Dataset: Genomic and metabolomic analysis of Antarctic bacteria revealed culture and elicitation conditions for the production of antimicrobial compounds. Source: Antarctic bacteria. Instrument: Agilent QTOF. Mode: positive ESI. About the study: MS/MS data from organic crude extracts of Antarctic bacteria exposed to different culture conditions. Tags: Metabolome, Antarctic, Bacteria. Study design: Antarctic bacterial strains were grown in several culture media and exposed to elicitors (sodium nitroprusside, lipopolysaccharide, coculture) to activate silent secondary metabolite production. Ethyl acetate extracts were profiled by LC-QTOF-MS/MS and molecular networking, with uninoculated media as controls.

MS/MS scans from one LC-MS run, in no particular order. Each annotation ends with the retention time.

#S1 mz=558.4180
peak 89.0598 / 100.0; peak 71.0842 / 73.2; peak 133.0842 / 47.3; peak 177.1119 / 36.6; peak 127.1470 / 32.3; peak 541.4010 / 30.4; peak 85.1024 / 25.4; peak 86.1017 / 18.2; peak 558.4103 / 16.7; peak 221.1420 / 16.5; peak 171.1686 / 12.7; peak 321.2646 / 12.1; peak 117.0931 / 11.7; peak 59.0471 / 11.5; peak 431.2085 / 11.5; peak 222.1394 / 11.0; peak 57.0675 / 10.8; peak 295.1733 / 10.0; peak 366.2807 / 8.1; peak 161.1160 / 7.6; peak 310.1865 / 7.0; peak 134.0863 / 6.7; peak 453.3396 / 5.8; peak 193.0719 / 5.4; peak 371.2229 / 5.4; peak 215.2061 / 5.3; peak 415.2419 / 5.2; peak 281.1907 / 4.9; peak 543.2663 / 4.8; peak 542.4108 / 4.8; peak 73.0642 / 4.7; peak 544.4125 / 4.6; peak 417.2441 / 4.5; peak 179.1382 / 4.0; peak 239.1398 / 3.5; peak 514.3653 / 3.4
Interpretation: C27H60NO10+; most likely C27H56O10 as [M+NH4]+. No structure assigned. Class: Organooxygen compounds. RT = 134 s.
Peaks: 71.0842 = C5H11+; 73.0642 = C4H9O+; 85.1024 = C6H13+; 89.0598 = C4H9O2+; 127.1470 = C9H19+; 133.0842 = C6H13O3+; 161.1160 = C8H17O3+; 177.1119 = C8H17O4+; 281.1907 = C20H25O+; 295.1733 = C13H27O7+; 321.2646 = C17H37O5+; 366.2807 = C18H40NO6+; 371.2229 = C16H35O9+; 453.3396 = C23H49O8+
Possible structures for C27H56O10 [M+NH4]+ (probability): CCCCCCCCCOCCOCCOCCOCCOCCOCCOCCOCCOCCO (44%); none of these (56%)

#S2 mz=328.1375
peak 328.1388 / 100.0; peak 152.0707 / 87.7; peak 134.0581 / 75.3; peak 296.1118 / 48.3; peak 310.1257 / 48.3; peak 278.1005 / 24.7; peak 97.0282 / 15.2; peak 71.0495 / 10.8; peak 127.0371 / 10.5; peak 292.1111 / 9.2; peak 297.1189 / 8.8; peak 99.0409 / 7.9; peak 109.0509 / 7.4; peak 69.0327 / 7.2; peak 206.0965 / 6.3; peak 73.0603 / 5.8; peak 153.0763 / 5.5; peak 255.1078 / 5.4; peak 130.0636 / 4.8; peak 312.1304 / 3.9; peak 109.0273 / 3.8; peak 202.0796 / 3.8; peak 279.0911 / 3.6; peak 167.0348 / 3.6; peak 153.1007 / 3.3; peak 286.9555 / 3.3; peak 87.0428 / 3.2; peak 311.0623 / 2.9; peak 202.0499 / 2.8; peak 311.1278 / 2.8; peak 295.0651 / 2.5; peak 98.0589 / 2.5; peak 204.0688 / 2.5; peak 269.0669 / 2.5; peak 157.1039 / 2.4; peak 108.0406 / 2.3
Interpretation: The ion is C15H22NO7+. RT = 28 s.
Peaks: 69.0327 = C4H5O+; 71.0495 = C4H7O+; 97.0282 = C5H5O2+; 109.0273 = C6H5O2+; 127.0371 = C6H7O3+; 130.0636 = C9H8N+; 134.0581 = C8H8NO+; 152.0707 = C8H10NO2+; 167.0348 = C8H7O4+; 278.1005 = C14H16NO5+ (loss of CH6O2); 296.1118 = C14H18NO6+ (loss of CH4O); 310.1257 = C15H20NO6+ (loss of H2O); 328.1388 = C15H22NO7+ precursor

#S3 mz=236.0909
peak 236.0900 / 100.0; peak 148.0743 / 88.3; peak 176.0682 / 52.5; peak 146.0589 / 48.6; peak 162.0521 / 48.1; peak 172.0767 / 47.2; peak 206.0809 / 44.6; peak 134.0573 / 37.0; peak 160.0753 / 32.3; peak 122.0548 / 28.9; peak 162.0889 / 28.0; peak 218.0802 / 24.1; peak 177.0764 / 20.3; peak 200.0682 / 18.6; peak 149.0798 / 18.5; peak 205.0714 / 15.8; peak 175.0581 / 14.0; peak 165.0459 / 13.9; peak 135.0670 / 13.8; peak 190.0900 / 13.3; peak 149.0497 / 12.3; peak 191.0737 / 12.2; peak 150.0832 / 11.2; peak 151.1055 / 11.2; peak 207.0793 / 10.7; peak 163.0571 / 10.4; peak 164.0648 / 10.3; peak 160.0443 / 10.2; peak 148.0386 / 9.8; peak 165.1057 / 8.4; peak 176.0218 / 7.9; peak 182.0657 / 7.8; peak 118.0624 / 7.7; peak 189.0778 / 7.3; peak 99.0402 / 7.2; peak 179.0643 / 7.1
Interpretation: The ion is C12H14NO4+. RT = 49 s.
Peaks: 146.0589 = C9H8NO+ (loss of C3H6O3); 148.0386 = C8H6NO2+ (loss of C4H8O2); 148.0743 = C9H10NO+ (loss of C3H4O3); 160.0753 = C10H10NO+ (loss of C2H4O3); 172.0767 = C11H10NO+ (loss of CH2O2 + H2O); 176.0682 = C10H10NO2+ (loss of C2H4O2); 200.0682 = C12H10NO2+ (loss of 2 H2O); 206.0809 = C11H12NO3+ (loss of CH2O); 218.0802 = C12H12NO3+ (loss of H2O); 236.0900 = C12H14NO4+ precursor

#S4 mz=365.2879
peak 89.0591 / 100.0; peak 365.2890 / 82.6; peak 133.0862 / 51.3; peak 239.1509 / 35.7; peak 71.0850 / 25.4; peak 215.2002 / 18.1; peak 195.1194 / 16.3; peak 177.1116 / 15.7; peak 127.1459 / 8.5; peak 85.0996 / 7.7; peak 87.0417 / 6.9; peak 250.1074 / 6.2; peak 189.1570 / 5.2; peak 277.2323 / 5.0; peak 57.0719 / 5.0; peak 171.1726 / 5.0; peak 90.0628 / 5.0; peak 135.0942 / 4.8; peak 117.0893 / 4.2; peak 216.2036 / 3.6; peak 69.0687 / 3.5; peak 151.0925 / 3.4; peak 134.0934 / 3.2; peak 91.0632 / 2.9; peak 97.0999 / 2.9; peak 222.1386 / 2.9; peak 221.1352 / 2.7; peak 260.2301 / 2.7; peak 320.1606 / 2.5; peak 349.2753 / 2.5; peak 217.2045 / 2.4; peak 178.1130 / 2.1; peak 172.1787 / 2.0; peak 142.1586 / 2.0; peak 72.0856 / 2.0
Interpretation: C19H41O6+; most likely C19H40O6 as [M+H]+. No structure assigned. RT = 135 s.
Peaks: 71.0850 = C5H11+; 85.0996 = C6H13+; 89.0591 = C4H9O2+; 117.0893 = C6H13O2+; 133.0862 = C6H13O3+; 171.1726 = C11H23O+; 177.1116 = C8H17O4+; 215.2002 = C13H27O2+; 365.2890 = C19H41O6+ precursor
Possible structures for C19H40O6 [M+H]+ (probability): 3,6,9,12,15-Pentaoxatetracosan-1-ol, CCCCCCCCCOCCOCCOCCOCCOCCO (30%); CC(C)CCCCCCOCCOCCOCCOCCOCCO (12%); CCCCCC(C)CCOCCOCCOCCOCCOCCO (4%); CCC(C)CCCCCOCCOCCOCCOCCOCCO (4%); none of these (50%)

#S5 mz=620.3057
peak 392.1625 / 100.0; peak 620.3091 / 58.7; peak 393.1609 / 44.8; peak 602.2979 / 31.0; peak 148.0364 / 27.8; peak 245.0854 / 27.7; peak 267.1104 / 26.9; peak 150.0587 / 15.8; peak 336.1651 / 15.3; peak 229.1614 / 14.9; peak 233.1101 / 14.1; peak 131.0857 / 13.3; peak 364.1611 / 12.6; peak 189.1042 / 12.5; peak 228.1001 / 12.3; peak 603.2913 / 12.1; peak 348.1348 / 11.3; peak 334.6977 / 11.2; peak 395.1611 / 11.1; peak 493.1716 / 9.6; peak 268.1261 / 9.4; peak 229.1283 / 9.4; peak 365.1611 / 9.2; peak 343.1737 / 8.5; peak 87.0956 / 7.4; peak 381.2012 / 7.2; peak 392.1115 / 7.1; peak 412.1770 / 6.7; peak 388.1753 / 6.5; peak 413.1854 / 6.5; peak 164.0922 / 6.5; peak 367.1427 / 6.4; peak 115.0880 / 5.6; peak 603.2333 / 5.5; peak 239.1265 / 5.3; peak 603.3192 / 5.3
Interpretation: Level 4: C36H38FN7O2 | [M+H]+. RT = 98 s.
Peaks: 189.1042 = C8H14FN2O2+; 229.1614 = C13H22FO2+; 233.1101 = C13H14FN2O+; 267.1104 = C16H15N2O2+; 268.1261 = C16H15FN3+; 367.1427 = C24H19N2O2+; 388.1753 = C22H22N5O2+; 392.1115 = C23H14N5O2+; 493.1716 = C28H22FN6O2+; 602.2979 = C36H37FN7O+ (loss of H2O); 603.2913 = C36H36FN6O2+ (loss of NH3); 620.3091 = C36H39FN7O2+ precursor

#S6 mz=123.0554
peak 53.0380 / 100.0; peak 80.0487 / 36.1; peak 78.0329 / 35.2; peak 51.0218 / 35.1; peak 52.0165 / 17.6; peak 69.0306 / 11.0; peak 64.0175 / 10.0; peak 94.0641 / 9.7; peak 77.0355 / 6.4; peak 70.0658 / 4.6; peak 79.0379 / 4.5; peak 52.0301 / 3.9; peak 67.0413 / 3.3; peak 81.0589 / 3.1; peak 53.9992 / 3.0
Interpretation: [M+H]+ of C6H6N2O. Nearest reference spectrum Nicotinamide, NC(=O)c1cccnc1; the fit is partial, so an isomer is as likely. RT = 28 s.
Peaks: 51.0218 = C4H3+ (loss of C2H4N2O); 52.0165 = C3H2N+ (loss of C3H5NO); 53.0380 = C4H5+ (loss of C2H2N2O); 78.0329 = C5H4N+ (loss of CH3NO); 80.0487 = C5H6N+ (loss of HNCO)
